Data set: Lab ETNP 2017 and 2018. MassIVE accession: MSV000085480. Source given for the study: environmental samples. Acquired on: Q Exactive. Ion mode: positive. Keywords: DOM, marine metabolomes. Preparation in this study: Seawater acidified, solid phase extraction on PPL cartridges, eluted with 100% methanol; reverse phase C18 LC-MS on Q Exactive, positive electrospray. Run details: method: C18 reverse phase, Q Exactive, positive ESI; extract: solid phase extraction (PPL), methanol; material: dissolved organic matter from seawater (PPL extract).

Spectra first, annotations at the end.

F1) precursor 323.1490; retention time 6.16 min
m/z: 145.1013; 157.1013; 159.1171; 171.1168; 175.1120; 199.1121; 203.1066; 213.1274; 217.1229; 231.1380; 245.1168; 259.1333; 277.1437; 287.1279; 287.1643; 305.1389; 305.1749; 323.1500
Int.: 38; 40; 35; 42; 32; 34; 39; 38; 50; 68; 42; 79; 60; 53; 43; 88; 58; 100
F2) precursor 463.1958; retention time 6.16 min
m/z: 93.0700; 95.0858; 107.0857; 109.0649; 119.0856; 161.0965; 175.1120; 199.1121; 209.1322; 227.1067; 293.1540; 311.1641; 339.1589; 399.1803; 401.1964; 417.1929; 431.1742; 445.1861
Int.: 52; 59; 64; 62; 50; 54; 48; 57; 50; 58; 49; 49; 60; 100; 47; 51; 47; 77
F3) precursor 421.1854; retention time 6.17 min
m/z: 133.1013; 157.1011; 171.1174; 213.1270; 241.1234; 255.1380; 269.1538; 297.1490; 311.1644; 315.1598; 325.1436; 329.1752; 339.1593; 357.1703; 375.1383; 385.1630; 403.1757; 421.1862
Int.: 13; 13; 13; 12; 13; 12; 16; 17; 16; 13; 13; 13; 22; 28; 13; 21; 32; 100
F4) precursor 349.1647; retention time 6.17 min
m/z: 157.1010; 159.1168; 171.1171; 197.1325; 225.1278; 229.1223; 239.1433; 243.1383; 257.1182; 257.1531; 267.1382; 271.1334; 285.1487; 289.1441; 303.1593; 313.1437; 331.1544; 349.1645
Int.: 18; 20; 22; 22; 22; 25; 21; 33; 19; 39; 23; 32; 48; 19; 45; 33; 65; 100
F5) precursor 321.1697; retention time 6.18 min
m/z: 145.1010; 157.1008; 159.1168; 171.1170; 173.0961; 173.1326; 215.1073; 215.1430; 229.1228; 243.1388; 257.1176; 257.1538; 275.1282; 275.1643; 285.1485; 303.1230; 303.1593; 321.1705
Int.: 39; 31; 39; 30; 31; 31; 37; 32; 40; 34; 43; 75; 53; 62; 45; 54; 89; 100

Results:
F1 (323.1490): C17H23O6+; most likely C17H22O6 as [M+H]+. No structure assigned.
Peak formulas, by exact mass: 145.1013: C11H13+ | 157.1013: C12H13+ | 159.1171: C12H15+ | 171.1168: C13H15+ | 175.1120: C12H15O+ | 199.1121: C14H15O+ | 203.1066: C13H15O2+ | 213.1274: C15H17O+ | 217.1229: C14H17O2+ | 231.1380: C15H19O2+ loss of C2H4O4 | 245.1168: C15H17O3+ loss of C2H6O3 | 259.1333: C16H19O3+ loss of CH2O2 + H2O | 277.1437: C16H21O4+ loss of CH2O2 | 287.1279: C17H19O4+ loss of 2 H2O | 305.1389: C17H21O5+ loss of H2O | 323.1500: precursor
F2 (463.1958): C24H31O9+; most likely C24H30O9 as [M+H]+. No structure assigned. (p = 0.84).
Peak formulas, by exact mass: 93.0700: C7H9+ | 95.0858: C7H11+ | 107.0857: C8H11+ | 109.0649: C7H9O+ | 119.0856: C9H11+ | 161.0965: C11H13O+ | 175.1120: C12H15O+ | 199.1121: C14H15O+ | 209.1322: C16H17+ | 227.1067: C15H15O2+ | 293.1540: C20H21O2+ | 311.1641: C20H23O3+ | 339.1589: C21H23O4+ | 399.1803: C23H27O6+ loss of CH2O2 + H2O | 401.1964: C23H29O6+ loss of CH2O3 | 445.1861: C24H29O8+ loss of H2O
F3 (421.1854): C22H29O8+; most likely C22H28O8 as [M+H]+. No structure assigned. (p = 0.87).
Peak formulas, by exact mass: 133.1013: C10H13+ | 157.1011: C12H13+ | 171.1174: C13H15+ | 213.1270: C15H17O+ | 241.1234: C16H17O2+ | 255.1380: C17H19O2+ | 269.1538: C18H21O2+ | 297.1490: C19H21O3+ | 311.1644: C20H23O3+ | 315.1598: C19H23O4+ | 325.1436: C20H21O4+ loss of C2H8O4 | 329.1752: C20H25O4+ loss of C2H4O4 | 339.1593: C21H23O4+ loss of CH6O4 | 357.1703: C21H25O5+ loss of CH2O2 + H2O | 403.1757: C22H27O7+ loss of H2O | 421.1862: precursor
F4 (349.1647): The ion is C19H25O6+. (p = 1.00).
Peak formulas, by exact mass: 157.1010: C12H13+ | 159.1168: C12H15+ | 171.1171: C13H15+ | 197.1325: C15H17+ | 225.1278: C16H17O+ | 229.1223: C15H17O2+ | 239.1433: C17H19O+ | 243.1383: C16H19O2+ | 257.1182: C16H17O3+ loss of C3H8O3 | 257.1531: C17H21O2+ loss of C2H4O4 | 267.1382: C18H19O2+ loss of CH6O4 | 271.1334: C17H19O3+ loss of C2H6O3 | 285.1487: C18H21O3+ loss of CH2O2 + H2O | 289.1441: C17H21O4+ loss of C2H4O2 | 303.1593: C18H23O4+ loss of CH2O2 | 313.1437: C19H21O4+ loss of 2 H2O | 331.1544: C19H23O5+ loss of H2O | 349.1645: precursor
F5 (321.1697): C18H25O5+; most likely C18H24O5 as [M+H]+. No structure assigned.
Peak formulas, by exact mass: 145.1010: C11H13+ | 157.1008: C12H13+ | 159.1168: C12H15+ | 171.1170: C13H15+ | 173.0961: C12H13O+ | 173.1326: C13H17+ | 215.1073: C14H15O2+ | 215.1430: C15H19O+ | 229.1228: C15H17O2+ loss of C3H8O3 | 243.1388: C16H19O2+ loss of C2H6O3 | 257.1176: C16H17O3+ loss of C2H8O2 | 257.1538: C17H21O2+ loss of CH2O2 + H2O | 275.1282: C16H19O4+ loss of C2H6O | 275.1643: C17H23O3+ loss of CH2O2 | 285.1485: C18H21O3+ loss of 2 H2O | 303.1593: C18H23O4+ loss of H2O | 321.1705: precursor
